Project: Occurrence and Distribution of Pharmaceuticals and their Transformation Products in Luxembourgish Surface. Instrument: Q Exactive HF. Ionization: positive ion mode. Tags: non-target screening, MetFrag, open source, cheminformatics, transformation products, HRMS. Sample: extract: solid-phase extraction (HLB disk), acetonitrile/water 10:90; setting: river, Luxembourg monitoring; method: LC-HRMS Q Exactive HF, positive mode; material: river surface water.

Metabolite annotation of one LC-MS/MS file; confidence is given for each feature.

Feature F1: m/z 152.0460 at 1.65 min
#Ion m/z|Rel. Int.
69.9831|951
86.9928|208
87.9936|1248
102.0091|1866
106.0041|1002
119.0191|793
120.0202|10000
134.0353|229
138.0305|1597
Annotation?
Likely formula C6H5N3O2 ([M+H]+, ion C6H6N3O2+). (p = 0.90).
Assigned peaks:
- 106.0041 C4N3O+ loss of C2H6O
- 138.0305 C5H4N3O2+ loss of CH2

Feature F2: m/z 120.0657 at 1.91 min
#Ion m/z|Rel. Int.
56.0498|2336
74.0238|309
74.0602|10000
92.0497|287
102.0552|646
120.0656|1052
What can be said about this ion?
Likely formula C4H9NO3 ([M+H]+, ion C4H10NO3+). (p = 0.99).
Assigned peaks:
- 56.0498 C3H6N+ loss of CH2O2 + H2O
- 74.0602 C3H8NO+ loss of CH2O2
- 102.0552 C4H8NO2+ loss of H2O
- 120.0656 C4H10NO3+ (precursor)
Chance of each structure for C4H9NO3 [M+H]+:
- 0.16 threonine, CC(O)C(N)C(=O)O
- 0.84 something else

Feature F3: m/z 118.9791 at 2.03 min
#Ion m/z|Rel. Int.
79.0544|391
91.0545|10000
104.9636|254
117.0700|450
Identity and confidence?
No confident match or formula.

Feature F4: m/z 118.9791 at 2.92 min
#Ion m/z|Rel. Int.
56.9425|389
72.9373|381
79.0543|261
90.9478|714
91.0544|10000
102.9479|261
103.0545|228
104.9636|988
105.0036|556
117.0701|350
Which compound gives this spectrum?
Unassigned.

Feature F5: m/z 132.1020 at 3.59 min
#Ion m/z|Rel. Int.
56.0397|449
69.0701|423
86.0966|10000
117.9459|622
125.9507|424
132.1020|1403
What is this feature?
Likely formula C6H13NO2 ([M+H]+, ion C6H14NO2+). Class: Carboxylic acids and derivatives. (p = 0.98).
Assigned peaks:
- 69.0701 C5H9+ loss of CH5NO2
- 86.0966 C5H12N+ loss of CH2O2
- 132.1020 C6H14NO2+ (precursor)
Chance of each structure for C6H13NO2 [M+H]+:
- 0.36 Leucine, CC(C)CC(N)C(=O)O
- 0.15 Norleucine, CCCCC(N)C(=O)O
- 0.04 Isoleucine, CCC(C)C(N)C(=O)O
- 0.45 something else

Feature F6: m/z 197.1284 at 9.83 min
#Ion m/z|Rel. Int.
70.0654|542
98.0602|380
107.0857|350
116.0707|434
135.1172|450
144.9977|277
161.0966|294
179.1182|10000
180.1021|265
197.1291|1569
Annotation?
Likely formula C10H16N2O2 ([M+H]+, ion C10H17N2O2+). (p = 0.85).
Assigned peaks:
- 70.0654 C4H8N+
- 116.0707 C5H10NO2+ loss of C5H7N
- 179.1182 C10H15N2O+ loss of H2O
- 197.1291 C10H17N2O2+ (precursor)
Chance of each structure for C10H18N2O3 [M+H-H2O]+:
- 0.14 Dethiobiotin, CC1NC(=O)NC1CCCCCC(=O)O
- 0.86 something else

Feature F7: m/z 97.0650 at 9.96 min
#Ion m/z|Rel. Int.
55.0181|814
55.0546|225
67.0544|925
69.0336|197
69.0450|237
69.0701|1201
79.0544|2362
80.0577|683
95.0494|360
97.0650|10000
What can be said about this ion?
Likely formula C6H8O ([M+H]+, ion C6H9O+). (p = 0.75).
Assigned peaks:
- 55.0181 C3H3O+ loss of C3H6
- 55.0546 C4H7+ loss of C2H2O
- 67.0544 C5H7+ loss of CH2O
- 69.0336 C4H5O+ loss of C2H4
- 69.0701 C5H9+ loss of CO
- 79.0544 C6H7+ loss of H2O
- 97.0650 C6H9O+ (precursor)
Chance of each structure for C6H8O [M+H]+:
- 0.26 2-cyclohexen-1-one, O=C1C=CCCC1
- 0.74 something else

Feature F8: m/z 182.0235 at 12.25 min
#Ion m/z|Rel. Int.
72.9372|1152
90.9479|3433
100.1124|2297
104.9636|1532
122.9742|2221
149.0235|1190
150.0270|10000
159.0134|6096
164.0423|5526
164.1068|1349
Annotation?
Unassigned.

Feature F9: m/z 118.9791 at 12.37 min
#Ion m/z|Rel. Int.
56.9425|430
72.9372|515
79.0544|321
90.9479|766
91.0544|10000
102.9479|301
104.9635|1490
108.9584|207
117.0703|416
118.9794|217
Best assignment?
Unknown.

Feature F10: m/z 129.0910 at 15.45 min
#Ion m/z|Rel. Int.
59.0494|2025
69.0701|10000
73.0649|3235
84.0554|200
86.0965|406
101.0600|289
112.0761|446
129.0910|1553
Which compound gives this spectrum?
Likely formula C7H12O2 ([M+H]+, ion C7H13O2+). (p = 0.93).
Assigned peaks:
- 59.0494 C3H7O+ loss of C4H6O
- 69.0701 C5H9+ loss of C2H4O2
- 73.0649 C4H9O+ loss of C3H4O
- 129.0910 C7H13O2+ (precursor)

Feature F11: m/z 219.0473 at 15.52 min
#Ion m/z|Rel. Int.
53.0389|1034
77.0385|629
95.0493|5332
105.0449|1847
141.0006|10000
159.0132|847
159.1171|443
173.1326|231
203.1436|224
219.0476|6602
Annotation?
Composition C12H11O2S+; not identified further. Class: Benzene and substituted derivatives. (p = 1.00).
Assigned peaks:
- 53.0389 C4H5+
- 77.0385 C6H5+
- 95.0493 C6H7O+
- 141.0006 C6H5O2S+ loss of C6H6
- 219.0476 C12H11O2S+ (precursor)

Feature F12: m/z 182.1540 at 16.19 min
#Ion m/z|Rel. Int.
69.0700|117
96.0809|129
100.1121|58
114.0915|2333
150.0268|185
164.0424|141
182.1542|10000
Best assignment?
Likely formula C11H19NO ([M+H]+, ion C11H20NO+). (p = 0.93).
Assigned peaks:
- 69.0700 C5H9+
- 96.0809 C6H10N+ loss of C5H10O
- 114.0915 C6H12NO+ loss of C5H8
- 182.1542 C11H20NO+ (precursor)
Chance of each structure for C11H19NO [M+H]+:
- 0.10 1-cyclopentylazepan-2-one, O=C1CCCCCN1C1CCCC1
- 0.05 N-cyclopentylcyclopentanecarboxamide, O=C(NC1CCCC1)C1CCCC1
- 0.85 something else
